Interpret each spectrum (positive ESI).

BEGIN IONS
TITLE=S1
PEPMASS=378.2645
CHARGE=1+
57.070 9 C4H9+
69.070 5 C5H9+
71.086 7 C5H11+
81.070 7 C6H9+
83.086 4 C6H11+
85.101 6 C6H13+
90.977 5
95.086 8 C7H11+
97.101 3 C7H13+
107.967 3
108.045 6 C6H6NO+
109.101 5 C8H13+
110.060 6 C6H8NO+
123.117 3
136.040 76 C7H6NO2+
137.043 6
138.055 3 C7H8NO2+
154.050 12 C7H8NO3+
184.890 6
360.254 10 C22H34NO3+ (loss of H2O)
361.257 3
378.264 100 C22H36NO4+ precursor
END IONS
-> Composition C22H36NO4+; not identified further. Class: Benzene and substituted derivatives. (p = 1.00). Retention time: 394 s.

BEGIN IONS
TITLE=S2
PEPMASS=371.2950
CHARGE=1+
69.070 3
81.070 3
83.086 2
89.060 5
90.977 16
95.086 7 C7H11+
97.101 3
109.102 6 C8H13+
123.118 3
135.117 3
137.097 2
149.096 4
163.149 2
165.091 100 C10H13O2+
166.095 13
177.091 3
178.033 8
179.107 3
191.107 4
205.123 9 C13H17O2+
289.217 4 C19H29O2+ (loss of C6H10)
371.296 3 C25H39O2+ precursor
END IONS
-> Composition C25H39O2+; not identified further. (p = 0.98). Retention time: 361 s.
Structure candidates, most likely first: 0.07 CC(=O)C(C)CCCC(C)CCCC1(C)CCc2c(C)c(O)c(C)c(C)c2O1 as [M+H-H2O]+; 0.05 CCC(C)=CCCC(C)=CCCC1(C)CCc2c(C)c(O)c(C)c(C)c2O1 as [M+H]+ (in silico); 0.88 something else

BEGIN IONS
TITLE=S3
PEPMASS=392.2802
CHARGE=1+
57.070 16 C4H9+
71.086 20 C5H11+
81.070 7 C6H9+
83.086 8 C6H11+
85.101 5 C6H13+
95.086 15 C7H11+
97.101 5 C7H13+
108.044 8 C6H6NO+
109.101 8 C8H13+
110.060 6 C6H8NO+
136.040 94 C7H6NO2+
137.043 8
138.055 5 C7H8NO2+
149.024 76 C8H5O3+
150.027 11
154.050 17 C7H8NO3+
163.148 5 C12H19+
167.034 5 C8H7O4+
184.890 7
195.123 6
374.269 11 C23H36NO3+ (loss of H2O)
392.280 100 C23H38NO4+ precursor
END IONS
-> Composition C23H38NO4+; not identified further. Class: Benzene and substituted derivatives. (p = 1.00). Retention time: 408 s.

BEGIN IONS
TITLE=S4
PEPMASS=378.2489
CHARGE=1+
57.070 2 C4H9+ (piece *CCCC)
68.998 1 C3HO2+
89.988 1
111.008 3 C5H3O3+
129.019 100 C5H5O4+
130.022 6
139.003 1
157.013 8 C6H5O5+
185.081 61 C9H13O4+
186.085 6
219.095 1
255.124 1
259.154 13 C13H23O5+
260.158 2
314.252 1
END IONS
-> Putatively Tributyl citrate (C18H32O7, [M+NH4]+): CCCCOC(=O)CC(O)(CC(=O)OCCCC)C(=O)OCCCC. (Organic acids and derivatives > Carboxylic acids and derivatives). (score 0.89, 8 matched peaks). Retention time: 348 s.

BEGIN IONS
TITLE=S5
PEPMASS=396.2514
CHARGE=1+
85.102 7 C6H13+
85.989 6
89.060 23
93.070 6 C7H9+
133.086 11
135.081 10 C9H11O+
175.112 8 C12H15O+
178.073 7
221.938 7
282.323 7
340.255 7
359.041 7
389.314 7
396.252 100 C23H35NNaO3+ precursor
END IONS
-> Ion C23H35NNaO3+, likely [M+Na]+ of C23H35NO3; structure open. Class: Phenols. Another ion of the same compound would help confirm this. (p = 0.91). Retention time: 321 s.

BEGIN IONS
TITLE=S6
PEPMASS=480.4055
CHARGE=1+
69.070 2
81.070 2
83.086 2
95.086 2
97.101 2
109.102 2
111.117 1
165.091 100 C10H13O2+
166.095 12
205.123 7 C13H17O2+
206.126 1
344.226 2
345.238 14
346.242 3
418.296 1
427.357 2
END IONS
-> Ion C29H54NO4+, likely [M+NH4]+ of C29H50O4; structure open. Class: Prenol lipids. (p = 0.97). Retention time: 361 s.
Structure candidates for C29H50O4 [M+NH4]+, most likely first: 0.30 Cc1c(C)c2c(c(C)c1O)CCC(C)(CCCC(C)CCCC(C)(O)CCCC(C)(C)O)O2; 0.05 Cc1c(C)c2c(c(C)c1O)CCC(C)(CCCC(C)CC(O)CC(C)CCCC(C)(C)O)O2; 0.65 something else

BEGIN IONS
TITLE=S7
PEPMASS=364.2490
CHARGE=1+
57.070 9 C4H9+
69.070 5 C5H9+
71.086 8 C5H11+
80.948 6
81.070 5 C6H9+
83.086 3 C6H11+
85.101 4 C6H13+
90.977 7
95.086 10 C7H11+
97.101 4 C7H13+
108.045 5 C6H6NO+
109.101 5 C8H13+
110.060 6 C6H8NO+
111.117 3 C8H15+
136.040 71 C7H6NO2+
137.043 5
138.055 4 C7H8NO2+
154.050 14 C7H8NO3+
158.964 3
211.206 3 C14H27O+
346.238 9 C21H32NO3+ (loss of H2O)
364.249 100 C21H34NO4+ precursor
END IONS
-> Composition C21H34NO4+; not identified further. Class: Benzene and substituted derivatives. (p = 1.00). Retention time: 378 s.

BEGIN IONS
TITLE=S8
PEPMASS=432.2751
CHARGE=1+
67.055 26 C5H7+
71.086 22 C5H11+
81.070 39 C6H9+
95.086 50 C7H11+
99.080 24 C6H11O+
107.086 25 C8H11+
109.101 26 C8H13+
119.086 39 C9H11+
121.101 18 C9H13+
136.040 100 C7H6NO2+
147.117 31 C11H15+
149.096 33 C10H13O+
150.059 15
150.100 26
151.076 40 C9H11O2+
154.050 31 C7H8NO3+
161.132 27 C12H17+
255.211 38 C19H27+
261.221 19 C18H29O+
273.221 90 C19H29O+
279.232 30 C18H31O2+
415.321 21
END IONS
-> Best ion formula, uncertain: C25H38NO5+. (p = 0.88). Retention time: 345 s.

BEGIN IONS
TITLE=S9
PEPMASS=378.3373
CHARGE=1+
55.055 7 C4H7+
57.070 19 C4H9+
67.055 14 C5H7+
69.070 12 C5H9+
74.097 5
80.948 25
81.070 23 C6H9+
83.086 6 C6H11+
89.060 22
93.070 5 C7H9+
95.086 23 C7H11+
97.101 5 C7H13+
109.101 9 C8H13+
121.102 11 C9H13+
133.086 10
135.117 8 C10H15+
195.123 15
287.237 9
343.222 23
355.217 8
360.326 100 C24H42NO+ (loss of H2O)
361.330 27
END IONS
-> Composition C24H44NO2+; not identified further. (p = 1.00). Retention time: 365 s.

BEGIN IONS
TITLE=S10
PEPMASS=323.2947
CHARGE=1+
55.055 22 C4H7+
57.070 100 C4H9+
62.061 38
69.070 71 C5H9+
71.086 65 C5H11+
81.070 53 C6H9+
83.086 73 C6H11+
85.101 36 C6H13+
95.086 39 C7H11+
97.065 23 C6H9O+
97.101 68 C7H13+
109.102 33 C8H13+
111.117 53 C8H15+
115.076 21 C6H11O2+
119.086 21 C9H11+
121.102 19 C9H13+
129.091 22 C7H13O2+
135.117 20 C10H15+
147.118 37 C11H15+
161.133 31 C12H17+
165.128 20 C11H17O+
179.144 29 C12H19O+
END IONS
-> Composition C21H39O2+; not identified further. Class: Fatty Acyls. (p = 1.00). Retention time: 359 s.

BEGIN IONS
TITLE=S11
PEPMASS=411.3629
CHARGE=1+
81.070 46 C6H9+
95.086 100 C7H11+
107.086 35 C8H11+
109.101 96 C8H13+
119.086 30 C9H11+
121.102 46 C9H13+
123.117 34 C9H15+
133.102 35 C10H13+
135.117 36 C10H15+
147.117 24 C11H15+
149.133 36 C11H17+
161.133 38 C12H17+
163.148 29 C12H19+
175.149 46 C13H19+
177.164 43 C13H21+
189.164 43 C14H21+
191.180 37 C14H23+
201.164 28 C15H21+
203.180 41 C15H23+
215.180 25 C16H23+
217.195 24 C16H25+
411.363 40 C29H47O+ precursor
END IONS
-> Composition C29H47O+; not identified further. (p = 0.98). Retention time: 403 s.

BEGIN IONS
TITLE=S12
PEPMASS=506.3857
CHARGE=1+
81.070 15 C6H9+
95.086 37 C7H11+
107.086 28 C8H11+
109.101 41 C8H13+
119.086 17 C9H11+
121.101 32 C9H13+
123.081 24 C8H11O+
125.096 24 C8H13O+
133.102 24 C10H13+
145.102 16 C11H13+
149.096 23 C10H13O+
157.101 18 C12H13+
159.117 17 C12H15+
187.149 17 C14H19+
239.180 25 C18H23+
241.196 17 C18H25+
257.191 15 C18H25O+
435.326 47 C30H43O2+ (loss of H9NO3)
436.329 19
453.337 100 C30H45O3+ (loss of 2 H2O + NH3)
454.340 34
471.347 21 C30H47O4+ (loss of H2O + NH3)
END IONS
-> Ion C30H52NO5+, likely [M+NH4]+ of C30H48O5; structure open. (p = 0.96). Retention time: 327 s.
Structure candidates for C30H48O5 [M+NH4]+, most likely first: 0.15 CC1CC2OC3(OC2C(C)(C)O)C1C1(C)CCC24CC25CCC(O)C(C)(C)C5CCC4C1(C)C3O; 0.05 CC1CC(C2OC2(C)C)OC2(O)C1C1(C)CCC34CC35CCC(O)C(C)(C)C5CCC4C1(C)C2O; 0.04 CC1CC2OC3(OC(C)(C)C2O)C1C1(C)CCC24CC25CCC(O)C(C)(C)C5CCC4C1(C)C3O; 0.76 something else

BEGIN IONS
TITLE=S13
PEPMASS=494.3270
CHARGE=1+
81.070 35 C6H9+
83.086 18 C6H11+
95.086 44 C7H11+
107.086 30 C8H11+
109.101 30 C8H13+
121.101 32 C9H13+
133.102 22 C10H13+
135.117 49 C10H15+
149.096 53 C10H13O+
149.133 36 C11H17+
151.076 23 C9H11O2+
154.050 35 C7H8NO3+
163.148 32 C12H19+
165.091 100 C10H13O2+
177.128 23 C12H17O+
203.180 18 C15H23+
205.123 14 C13H17O2+
236.092 25 C12H14NO4+
323.274 48 C24H35+
324.278 17
341.285 44 C24H37O+
494.327 47 C31H44NO4+ precursor
END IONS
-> Best ion formula, uncertain: C31H44NO4+. (p = 0.81). Retention time: 348 s.

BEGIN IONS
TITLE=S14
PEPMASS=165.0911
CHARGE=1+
67.055 5 C5H7+ (loss of C5H6O2)
81.070 2 C6H9+ (loss of C4H4O2)
83.061 1
84.960 21
91.054 1
102.970 5
107.049 1
107.061 1
109.101 8 C8H13+ (loss of C2O2)
119.086 5 C9H11+ (loss of CH2O2)
120.081 2
120.089 1
120.981 2
122.073 2
123.081 1
124.087 12
125.071 2
125.987 1
137.097 27 C9H13O+ (loss of CO)
138.100 2
148.087 2
165.091 100 C10H13O2+ precursor
END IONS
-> Composition C10H13O2+; not identified further. May be an in-source fragment. (p = 0.97). Retention time: 364 s.

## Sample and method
Source: Homo sapiens
Mass spectrometer: Q Exactive
Preparation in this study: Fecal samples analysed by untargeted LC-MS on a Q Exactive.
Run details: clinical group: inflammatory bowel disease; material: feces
Study: IBD Stool Samples Metabolomics
